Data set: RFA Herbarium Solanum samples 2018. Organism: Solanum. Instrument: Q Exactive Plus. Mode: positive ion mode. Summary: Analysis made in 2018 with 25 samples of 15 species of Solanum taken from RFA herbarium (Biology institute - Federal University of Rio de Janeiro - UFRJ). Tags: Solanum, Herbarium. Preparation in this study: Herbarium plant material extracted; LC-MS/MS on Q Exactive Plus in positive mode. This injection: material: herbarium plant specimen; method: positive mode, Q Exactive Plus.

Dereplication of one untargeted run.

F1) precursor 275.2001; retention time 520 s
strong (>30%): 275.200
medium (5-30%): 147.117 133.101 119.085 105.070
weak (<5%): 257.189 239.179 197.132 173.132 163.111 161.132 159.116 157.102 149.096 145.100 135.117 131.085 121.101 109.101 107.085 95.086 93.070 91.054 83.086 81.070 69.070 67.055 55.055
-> The ion is C18H27O2+.
Annotated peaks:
  275.200 C18H27O2+ (precursor)
  257.189 C18H25O+ (loss of H2O)
  239.179 C18H23+ (loss of 2 H2O)
  197.132 C15H17+ (loss of C3H10O2)
  173.132 C13H17+
  163.111 C11H15O+
  161.132 C12H17+
  159.116 C12H15+
  157.102 C12H13+
  149.096 C10H13O+
  147.117 C11H15+
  145.100 C11H13+
  135.117 C10H15+
  133.101 C10H13+
  131.085 C10H11+
  121.101 C9H13+
  119.085 C9H11+
  109.101 C8H13+
  107.085 C8H11+
  105.070 C8H9+
  95.086 C7H11+
  93.070 C7H9+
  91.054 C7H7+
  83.086 C6H11+
  81.070 C6H9+
  69.070 C5H9+
  67.055 C5H7+
  55.055 C4H7+

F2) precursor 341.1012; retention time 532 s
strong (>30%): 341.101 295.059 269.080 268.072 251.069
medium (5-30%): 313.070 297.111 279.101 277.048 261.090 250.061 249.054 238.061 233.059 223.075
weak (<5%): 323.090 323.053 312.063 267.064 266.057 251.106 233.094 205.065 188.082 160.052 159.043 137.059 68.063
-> The ion is C19H17O6+.
Annotated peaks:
  341.101 C19H17O6+ (precursor)
  313.070 C17H13O6+ (loss of C2H4)
  297.111 C18H17O4+ (loss of CO2)
  295.059 C17H11O5+ (loss of C2H6O)
  279.101 C18H15O3+ (loss of CH2O3)
  277.048 C17H9O4+ (loss of C2H8O2)
  269.080 C16H13O4+ (loss of C3H4O2)
  268.072 C16H12O4+•
  267.064 C16H11O4+ (loss of C3H6O2)
  261.090 C18H13O2+ (loss of CH4O4)
  251.069 C16H11O3+ (loss of C3H6O3)
  249.054 C16H9O3+ (loss of C3H8O3)
  233.059 C16H9O2+
  223.075 C15H11O2+

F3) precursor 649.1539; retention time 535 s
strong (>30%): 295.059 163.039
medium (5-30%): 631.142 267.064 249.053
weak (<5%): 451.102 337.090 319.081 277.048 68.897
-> Best ion formula, uncertain: C33H29O14+.
Annotated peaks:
  631.142 C33H27O13+ (loss of H2O)
  295.059 C17H11O5+
  267.064 C16H11O4+
  249.053 C16H9O3+
  163.039 C9H7O3+

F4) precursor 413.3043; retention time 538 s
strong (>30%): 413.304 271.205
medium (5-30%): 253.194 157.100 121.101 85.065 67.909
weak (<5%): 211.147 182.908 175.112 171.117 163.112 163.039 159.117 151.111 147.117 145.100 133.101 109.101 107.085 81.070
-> The ion is C27H41O3+. Likely class: Steroids and steroid derivatives. May be an in-source fragment.
Annotated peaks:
  413.304 C27H41O3+ (precursor)
  271.205 C19H27O+
  253.194 C19H25+
  157.100 C12H13+
  121.101 C9H13+
  85.065 C5H9O+

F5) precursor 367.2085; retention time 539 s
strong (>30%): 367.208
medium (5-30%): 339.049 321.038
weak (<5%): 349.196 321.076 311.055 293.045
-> Not annotated.

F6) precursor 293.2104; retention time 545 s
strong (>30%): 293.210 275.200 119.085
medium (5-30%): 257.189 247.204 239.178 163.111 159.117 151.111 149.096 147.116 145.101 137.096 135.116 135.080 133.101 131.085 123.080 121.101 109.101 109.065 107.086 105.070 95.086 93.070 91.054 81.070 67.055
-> The ion is C18H29O3+. Likely class: Fatty Acyls.
Annotated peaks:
  293.210 C18H29O3+ (precursor)
  275.200 C18H27O2+ (loss of H2O)
  257.189 C18H25O+ (loss of 2 H2O)
  247.204 C17H27O+ (loss of CH2O2)
  239.178 C18H23+ (loss of 3 H2O)
  163.111 C11H15O+
  159.117 C12H15+
  151.111 C10H15O+
  149.096 C10H13O+
  147.116 C11H15+
  145.101 C11H13+
  137.096 C9H13O+
  135.116 C10H15+
  135.080 C9H11O+
  133.101 C10H13+
  131.085 C10H11+
  123.080 C8H11O+
  121.101 C9H13+
  119.085 C9H11+
  109.101 C8H13+
  109.065 C7H9O+
  107.086 C8H11+
  105.070 C8H9+
  95.086 C7H11+
  93.070 C7H9+
  91.054 C7H7+
  81.070 C6H9+
  67.055 C5H7+

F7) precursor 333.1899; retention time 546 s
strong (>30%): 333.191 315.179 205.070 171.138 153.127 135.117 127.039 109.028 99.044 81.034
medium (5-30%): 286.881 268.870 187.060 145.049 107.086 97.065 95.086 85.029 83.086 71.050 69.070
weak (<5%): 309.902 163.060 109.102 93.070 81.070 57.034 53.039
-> The ion is C16H29O7+.
Annotated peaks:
  333.191 C16H29O7+ (precursor)
  315.179 C16H27O6+ (loss of H2O)
  205.070 C8H13O6+
  187.060 C8H11O5+
  171.138 C10H19O2+
  153.127 C10H17O+
  145.049 C6H9O4+
  135.117 C10H15+
  127.039 C6H7O3+
  109.028 C6H5O2+
  107.086 C8H11+
  99.044 C5H7O2+
  97.065 C6H9O+
  95.086 C7H11+
  93.070 C7H9+
  85.029 C4H5O2+
  83.086 C6H11+
  81.034 C5H5O+
  71.050 C4H7O+
  69.070 C5H9+
  57.034 C3H5O+

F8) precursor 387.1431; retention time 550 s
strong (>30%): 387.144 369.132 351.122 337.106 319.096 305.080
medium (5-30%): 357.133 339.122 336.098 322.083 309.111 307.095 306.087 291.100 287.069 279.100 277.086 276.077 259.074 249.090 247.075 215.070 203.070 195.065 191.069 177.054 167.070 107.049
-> The ion is C21H23O7+.
Annotated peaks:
  387.144 C21H23O7+ (precursor)
  369.132 C21H21O6+ (loss of H2O)
  357.133 C20H21O6+ (loss of CH2O)
  351.122 C21H19O5+ (loss of 2 H2O)
  339.122 C20H19O5+ (loss of CH4O2)
  337.106 C20H17O5+ (loss of CH6O2)
  319.096 C20H15O4+ (loss of CH8O3)
  309.111 C19H17O4+ (loss of C2H6O3)
  307.095 C19H15O4+ (loss of C2H8O3)
  305.080 C19H13O4+ (loss of C2H10O3)
  291.100 C19H15O3+ (loss of C2H8O4)
  277.086 C18H13O3+
  259.074 C18H11O2+
  249.090 C17H13O2+
  215.070 C13H11O3+
  203.070 C12H11O3+
  195.065 C10H11O4+
  191.069 C11H11O3+
  177.054 C10H9O3+
  167.070 C9H11O3+
  107.049 C7H7O+
